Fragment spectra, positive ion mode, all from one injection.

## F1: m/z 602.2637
116.0705:15[C5H10NO2+] 167.0814:13[C8H11N2O2+] 217.1341:100[C13H17N2O+] 218.1369:13 245.1284:37[C14H17N2O2+] 257.0947:7 263.1392:10[C14H19N2O3+] 340.1324:34 360.1916:16 459.2052:7
Call: C29H40N5O7S+; most likely C29H39N5O7S as [M+H]+. No structure assigned. (p = 0.99). RT 4.0 min.
Chance of each structure for C29H39N5O7S [M+H]+: CSCCC(NC(=O)C1CCC(=O)N1)C(=O)N1CCCC1C(=O)NC(Cc1ccccc1)C(=O)N1CCCC1C(=O)O (in silico) 0.22; not listed 0.78

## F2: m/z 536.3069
126.0558:5[C6H8NO2+] 183.1125:9[C9H15N2O2+] 195.1134:4[C10H15N2O2+] 229.1548:100[C11H21N2O3+] 230.1570:11 326.2068:77 327.2101:13
Call: C26H42N5O7+; most likely C26H41N5O7 as [M+H]+. No structure assigned. Likely class: Polypeptides. (p = 0.99). RT 4.1 min.
Chance of each structure for C26H41N5O7 [M+H]+: CCC(C)C(NC(=O)C1CCCN1C(=O)C1CCCN1C(=O)C(NC(=O)C1CCC(=O)N1)C(C)C)C(=O)O (in silico) 0.10; CC(C)CC(NC(=O)C1CCCN1C(=O)C1CCCN1C(=O)C(NC(=O)C1CCC(=O)N1)C(C)C)C(=O)O (in silico) 0.06; not listed 0.84

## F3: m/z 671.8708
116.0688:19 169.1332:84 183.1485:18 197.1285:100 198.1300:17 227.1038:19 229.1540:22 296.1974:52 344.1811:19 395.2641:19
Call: Unknown. RT 4.4 min.

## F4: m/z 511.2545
130.0656:12[C9H8N+] 227.1179:94[C14H15N2O+] 228.1210:16 229.1537:12[C11H21N2O3+] 255.1127:100[C15H15N2O2+] 256.1155:18 283.1075:20[C16H15N2O3+]
Call: C27H35N4O6+; most likely C27H34N4O6 as [M+H]+. No structure assigned. (p = 0.95). RT 4.5 min.

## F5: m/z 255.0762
129.0690:6[C10H9+] 154.0648:24[C11H8N+] 155.0680:8 167.0792:6 181.0759:100[C12H9N2+] 182.0783:22 209.0714:60[C13H9N2O+] 210.0726:22 227.0805:71[C13H11N2O2+] 228.0827:12
Call: C14H11N2O3+; most likely C14H10N2O3 as [M+H]+. No structure assigned. (p = 0.96). RT 4.8 min.
Chance of each structure for C14H10N2O3 [M+H]+: 9H-Pyrido(3,4-b)indole-3-carboxylic acid, 1-acetyl-, CC(=O)c1nc(C(=O)O)cc2c1[nH]c1ccccc12 0.15; O=C(O)c1cc2c([nH]c3ccccc32)c(C=CO)n1 (in silico) 0.10; not listed 0.75

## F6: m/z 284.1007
140.0502:11[C10H6N+] 167.0608:100[C11H7N2+] 168.0641:16 185.0715:81[C11H9N2O+] 186.0754:15 195.0533:17[C12H7N2O+] 213.0651:23[C12H9N2O2+] 214.0687:5 238.0989:23[C14H12N3O+] 239.1004:10
Call: C15H14N3O3+; most likely C15H13N3O3 as [M+H]+. No structure assigned. Likely class: Indoles and derivatives. (p = 0.97). RT 5.0 min.
Chance of each structure for C15H13N3O3 [M+H]+: 2-(9H-pyrido[3,4-b]indole-3-carbonylamino)propanoic acid, CC(NC(=O)c1cc2c(cn1)[nH]c1ccccc12)C(=O)O 0.51; CC(NC(=O)c1nccc2c1[nH]c1ccccc12)C(=O)O (in silico) 0.08; not listed 0.41

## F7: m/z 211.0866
115.0549:9 167.0601:23[C11H7N2+] 168.0677:17 169.0761:100[C11H9N2+] 170.0790:19 185.0707:9[C11H9N2O+] 192.0665:14 193.0764:96[C13H9N2+] 194.0781:18 211.0872:56[precursor]
Call: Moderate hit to 1-acetyl beta carboline, CC(=O)c1nccc2c1[nH]c1ccccc12; C13H10N2O as [M+H]+. The formula is firmer than the structure. Compound class: Alkaloids and derivatives > Harmala alkaloids. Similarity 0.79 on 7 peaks. RT 5.0 min.

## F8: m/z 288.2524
93.0468:6 95.0869:9[C7H11+] 97.1014:6[C7H13+] 97.9888:6 142.0746:6 178.1592:6 224.1161:6 224.2377:100[C15H30N+] 225.2402:23 270.2400:18[C16H32NO2+]
Call: The ion is C16H34NO3+. (p = 0.94). RT 5.3 min.

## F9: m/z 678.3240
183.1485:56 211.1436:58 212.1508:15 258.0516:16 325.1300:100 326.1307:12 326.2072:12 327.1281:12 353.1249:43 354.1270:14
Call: Unassigned. RT 5.3 min.

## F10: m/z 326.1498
167.0605:83[C11H7N2+] 168.0626:10 185.0710:100[C11H9N2O+] 194.0698:11[C12H8N3+] 195.0547:20[C12H7N2O+] 212.0766:23 213.0667:36[C12H9N2O2+] 214.0697:7 280.1441:52[C17H18N3O+] 281.1473:13
Call: C18H20N3O3+; most likely C18H19N3O3 as [M+H]+. No structure assigned. (p = 0.94). RT 6.1 min.
Chance of each structure for C18H19N3O3 [M+H]+: CC(C)CC(NC(=O)c1cc2c(cn1)[nH]c1ccccc12)C(=O)O 0.51; CCC(C)C(NC(=O)c1cc2c(cn1)[nH]c1ccccc12)C(=O)O 0.07; not listed 0.42

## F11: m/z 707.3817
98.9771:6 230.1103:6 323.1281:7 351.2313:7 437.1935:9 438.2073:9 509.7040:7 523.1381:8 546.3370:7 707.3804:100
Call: Not annotated. RT 6.3 min.

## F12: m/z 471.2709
98.9840:8[H4O4P+] 155.0102:10[C3H8O5P+] 173.0210:6[C3H10O6P+] 299.2581:100[C18H35O3+] 300.2610:22
Call: [M+H]+ of LPG 15:0, C21H43O9P. (p = 0.96). RT 6.4 min.

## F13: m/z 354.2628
93.0717:18[C7H9+] 136.1104:20[C9H14N+] 137.0969:25[C9H13O+] 147.0789:14[C10H11O+] 165.0911:23[C10H13O2+] 182.1178:100[C10H16NO2+] 183.1069:27 200.1278:98[C10H18NO3+] 201.1409:20 312.2510:33[C18H34NO3+]
Call: The ion is C20H36NO4+. (p = 0.98). RT 6.8 min.

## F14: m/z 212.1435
93.0587:12 120.0809:100[C8H10N+] 121.0834:11 130.0835:15 135.1040:13 154.0694:10 168.0782:9 169.0901:9 170.0948:13[C12H12N+] 212.1443:53[precursor]
Call: C15H18N+; most likely C15H17N as [M+H]+. No structure assigned. Likely class: Benzene and substituted derivatives. (p = 0.95). RT 7.2 min.
Chance of each structure for C15H17N [M+H]+: N-phenyl-4-propan-2-ylaniline, CC(C)c1ccc(Nc2ccccc2)cc1 0.20; not listed 0.80

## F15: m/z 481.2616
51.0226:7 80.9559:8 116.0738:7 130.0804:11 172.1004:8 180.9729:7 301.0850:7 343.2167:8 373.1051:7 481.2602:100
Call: Not annotated. RT 7.9 min.

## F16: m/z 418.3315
87.0493:7 95.0874:12[C7H11+] 101.0586:7[C5H9O2+] 107.0848:6[C8H11+] 109.1028:7[C8H13+] 120.0814:100[C8H10N+] 121.0847:9 131.0479:7[C9H7O+] 149.0571:8 166.0859:29[C9H12NO2+]
Call: C26H44NO3+; most likely C26H43NO3 as [M+H]+. No structure assigned. Likely class: Carboxylic acids and derivatives. (p = 0.90). RT 8.8 min.
Chance of each structure for C26H43NO3 [M+H]+: Phe-C17:0, CCCCCCCCCCCCCCCCC(=O)NC(Cc1ccccc1)C(=O)O (in silico) 0.05; not listed 0.95

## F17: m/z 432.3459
89.0580:7 103.0543:6[C8H7+] 120.0808:100[C8H10N+] 121.0849:16 131.0489:12[C9H7O+] 149.0569:8 150.0674:7 166.0872:26[C9H12NO2+] 167.0877:13 271.1660:7
Call: The ion is C27H46NO3+. (p = 1.00). RT 9.2 min.

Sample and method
Source given for the study: environmental samples
Acquired on: maXis
Study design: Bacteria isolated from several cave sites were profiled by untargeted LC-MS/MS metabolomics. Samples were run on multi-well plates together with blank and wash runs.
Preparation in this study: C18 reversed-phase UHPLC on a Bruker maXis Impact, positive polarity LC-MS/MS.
Material: bacterial isolate
Setting: cave
Data set: Cave Bacteria Metabolic Profiling
Accession: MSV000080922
